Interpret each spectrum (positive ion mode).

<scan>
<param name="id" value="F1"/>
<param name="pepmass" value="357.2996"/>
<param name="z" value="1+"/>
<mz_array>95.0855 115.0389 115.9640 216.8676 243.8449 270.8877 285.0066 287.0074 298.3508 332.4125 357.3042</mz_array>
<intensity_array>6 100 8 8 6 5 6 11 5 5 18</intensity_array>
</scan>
C21H41O4+; most likely C21H40O4 as [M+H]+. No structure assigned. Likely class: Fatty Acyls. Elutes at 2.4 min.
Peak formulas, by exact mass: m/z 357.3042 precursor | m/z 115.0389 C5H7O3+ | m/z 95.0855 C7H11+

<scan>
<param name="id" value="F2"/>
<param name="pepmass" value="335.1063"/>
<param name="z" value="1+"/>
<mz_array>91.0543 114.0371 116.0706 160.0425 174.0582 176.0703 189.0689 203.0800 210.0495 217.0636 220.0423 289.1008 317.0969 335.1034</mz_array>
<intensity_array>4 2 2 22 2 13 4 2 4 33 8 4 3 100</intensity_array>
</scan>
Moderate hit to Penicillin G, C(C(=O)NC1C(=O)N2C1SC(C)(C)C2C(=O)O)c1ccccc1; C16H18N2O4S as [M+H]+. The formula is firmer than the structure. Compound class: Carboxylic acids and derivatives. Elutes at 3.7 min.
Peak formulas, by exact mass: m/z 335.1034 precursor | m/z 289.1008 C15H17N2O2S+ loss of CH2O2 | m/z 220.0423 C11H10NO2S+ | m/z 217.0636 C8H13N2O3S+ | m/z 176.0703 C10H10NO2+ | m/z 160.0425 C6H10NO2S+ | m/z 116.0706 C5H10NO2+ | m/z 114.0371 C5H8NS+ | m/z 91.0543 C7H7+

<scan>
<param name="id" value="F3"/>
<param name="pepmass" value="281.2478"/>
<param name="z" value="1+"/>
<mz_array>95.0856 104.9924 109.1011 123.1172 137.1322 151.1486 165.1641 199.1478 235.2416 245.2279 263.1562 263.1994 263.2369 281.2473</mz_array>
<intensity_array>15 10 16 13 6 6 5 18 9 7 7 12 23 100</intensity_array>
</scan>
Composition C18H33O2+; not identified further. Likely class: Fatty Acyls. Elutes at 2.3 min.
Peak formulas, by exact mass: m/z 281.2473 precursor | m/z 263.2369 C18H31O+ loss of H2O | m/z 235.2416 C17H31+ loss of CH2O2 | m/z 165.1641 C12H21+ | m/z 151.1486 C11H19+ | m/z 137.1322 C10H17+ | m/z 123.1172 C9H15+ | m/z 109.1011 C8H13+ | m/z 95.0856 C7H11+

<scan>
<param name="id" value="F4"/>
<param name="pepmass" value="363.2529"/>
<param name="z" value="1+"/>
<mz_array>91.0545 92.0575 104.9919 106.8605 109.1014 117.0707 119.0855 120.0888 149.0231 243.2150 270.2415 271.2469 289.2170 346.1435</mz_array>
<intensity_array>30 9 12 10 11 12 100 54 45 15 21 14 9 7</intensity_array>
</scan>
Composition C22H35O4+; not identified further. Elutes at 6.0 min.
Peak formulas, by exact mass: m/z 289.2170 C19H29O2+ loss of C3H6O2 | m/z 149.0231 C8H5O3+ | m/z 119.0855 C9H11+ | m/z 117.0707 C9H9+ | m/z 109.1014 C8H13+ | m/z 91.0545 C7H7+

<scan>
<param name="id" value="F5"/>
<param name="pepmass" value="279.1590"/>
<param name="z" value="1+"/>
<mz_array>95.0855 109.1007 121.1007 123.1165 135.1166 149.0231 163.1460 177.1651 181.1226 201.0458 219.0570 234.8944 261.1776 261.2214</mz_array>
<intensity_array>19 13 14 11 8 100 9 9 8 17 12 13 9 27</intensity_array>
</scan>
C16H23O4+; most likely C16H22O4 as [M+H]+. No structure assigned. Likely class: Benzene and substituted derivatives. Elutes at 2.3 min.
Peak formulas, by exact mass: m/z 181.1226 C11H17O2+ loss of C5H6O2 | m/z 149.0231 C8H5O3+ | m/z 135.1166 C10H15+ | m/z 123.1165 C9H15+ | m/z 121.1007 C9H13+ | m/z 109.1007 C8H13+ | m/z 95.0855 C7H11+
Candidates for C16H22O4 [M+H]+, with the chance of each: Dibutyl phthalate, CCCCOC(=O)c1ccccc1C(=O)OCCCC, p=30% | Diisobutyl phthalate, CC(C)COC(=O)c1ccccc1C(=O)OCC(C)C, p=5% | none of these, p=65%

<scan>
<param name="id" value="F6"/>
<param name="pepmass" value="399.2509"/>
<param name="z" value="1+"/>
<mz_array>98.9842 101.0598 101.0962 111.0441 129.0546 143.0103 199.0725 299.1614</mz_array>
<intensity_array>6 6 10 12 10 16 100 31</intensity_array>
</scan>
[M+H]+ of C18H39O7P. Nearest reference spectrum Tri(butoxyethyl)phosphate, CCCCOCCOP(=O)(OCCOCCCC)OCCOCCCC; the fit is partial, so an isomer is as likely. Compound class: Organic phosphoric acids and derivatives. Elutes at 5.0 min.
Peak formulas, by exact mass: m/z 299.1614 C12H28O6P+ | m/z 199.0725 C6H16O5P+ | m/z 143.0103 C2H8O5P+ | m/z 101.0962 C6H13O+ | m/z 98.9842 H4O4P+

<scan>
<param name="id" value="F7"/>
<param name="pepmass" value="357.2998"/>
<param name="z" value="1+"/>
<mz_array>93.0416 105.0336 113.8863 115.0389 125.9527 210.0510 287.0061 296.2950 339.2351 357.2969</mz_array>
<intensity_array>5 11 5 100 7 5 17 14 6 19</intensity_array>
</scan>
C21H41O4+; most likely C21H40O4 as [M+H]+. No structure assigned. Likely class: Fatty Acyls. Elutes at 5.9 min.
Peak formulas, by exact mass: m/z 357.2969 precursor | m/z 115.0389 C5H7O3+ | m/z 105.0336 C7H5O+

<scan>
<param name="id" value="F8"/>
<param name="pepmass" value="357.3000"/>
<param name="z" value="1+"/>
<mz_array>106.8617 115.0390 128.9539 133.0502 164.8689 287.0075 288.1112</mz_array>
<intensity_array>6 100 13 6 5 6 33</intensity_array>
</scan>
C21H41O4+; most likely C21H40O4 as [M+H]+. No structure assigned. Likely class: Fatty Acyls. Elutes at 4.6 min.
Peak formulas, by exact mass: m/z 133.0502 C5H9O4+ | m/z 115.0390 C5H7O3+

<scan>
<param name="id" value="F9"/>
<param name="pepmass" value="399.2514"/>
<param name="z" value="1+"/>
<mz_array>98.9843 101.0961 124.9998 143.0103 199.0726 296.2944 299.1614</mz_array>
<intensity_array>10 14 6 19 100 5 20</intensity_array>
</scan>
[M+H]+ of C18H39O7P. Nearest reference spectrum Tri(butoxyethyl)phosphate, CCCCOCCOP(=O)(OCCOCCCC)OCCOCCCC; the fit is partial, so an isomer is as likely. Elutes at 3.0 min.
Peak formulas, by exact mass: m/z 299.1614 C12H28O6P+ | m/z 199.0726 C6H16O5P+ | m/z 143.0103 C2H8O5P+ | m/z 124.9998 C2H6O4P+ | m/z 101.0961 C6H13O+ | m/z 98.9843 H4O4P+

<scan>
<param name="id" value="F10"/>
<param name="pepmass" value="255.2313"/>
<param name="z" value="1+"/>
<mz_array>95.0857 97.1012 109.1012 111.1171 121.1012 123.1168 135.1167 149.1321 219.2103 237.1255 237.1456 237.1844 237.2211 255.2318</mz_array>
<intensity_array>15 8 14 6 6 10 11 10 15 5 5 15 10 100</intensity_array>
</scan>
Composition C16H31O2+; not identified further. Elutes at 4.7 min.
Peak formulas, by exact mass: m/z 255.2318 precursor | m/z 237.2211 C16H29O+ loss of H2O | m/z 219.2103 C16H27+ loss of 2 H2O | m/z 135.1167 C10H15+ | m/z 123.1168 C9H15+ | m/z 121.1012 C9H13+ | m/z 111.1171 C8H15+ | m/z 109.1012 C8H13+ | m/z 97.1012 C7H13+ | m/z 95.0857 C7H11+

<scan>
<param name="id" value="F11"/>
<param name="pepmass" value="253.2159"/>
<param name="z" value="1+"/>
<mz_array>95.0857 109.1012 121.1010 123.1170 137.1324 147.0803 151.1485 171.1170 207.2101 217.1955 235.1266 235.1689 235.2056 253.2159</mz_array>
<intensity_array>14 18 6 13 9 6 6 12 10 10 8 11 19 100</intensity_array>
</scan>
Composition C16H29O2+; not identified further. Elutes at 1.7 min.
Peak formulas, by exact mass: m/z 253.2159 precursor | m/z 235.2056 C16H27O+ loss of H2O | m/z 217.1955 C16H25+ loss of 2 H2O | m/z 207.2101 C15H27+ loss of CH2O2 | m/z 151.1485 C11H19+ | m/z 137.1324 C10H17+ | m/z 123.1170 C9H15+ | m/z 121.1010 C9H13+ | m/z 109.1012 C8H13+ | m/z 95.0857 C7H11+

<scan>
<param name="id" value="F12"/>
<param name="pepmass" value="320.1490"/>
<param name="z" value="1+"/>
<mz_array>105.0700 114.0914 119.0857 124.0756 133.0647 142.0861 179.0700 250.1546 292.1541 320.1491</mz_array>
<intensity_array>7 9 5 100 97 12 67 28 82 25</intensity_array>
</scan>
Composition C17H22NO5+; not identified further. Elutes at 4.3 min.
Peak formulas, by exact mass: m/z 320.1491 precursor | m/z 292.1541 C16H22NO4+ loss of CO | m/z 179.0700 C10H11O3+ | m/z 142.0861 C7H12NO2+ | m/z 133.0647 C9H9O+ | m/z 124.0756 C7H10NO+ | m/z 119.0857 C9H11+ | m/z 114.0914 C6H12NO+ | m/z 105.0700 C8H9+

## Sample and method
Sample origin: Homo sapiens
MS platform: LTQ Orbitrap Velos
Sample metadata: treatment: pandemic H1N1 influenza virus (Cal04); time: 0 h; method: lipidomics LC-MS/MS, positive mode, C18 column, LTQ Orbitrap Velos; material: cultured lung cells, lipid extract; extract: MPLEx chloroform/methanol, organic phase (lipids); strain: Calu-3
Dataset: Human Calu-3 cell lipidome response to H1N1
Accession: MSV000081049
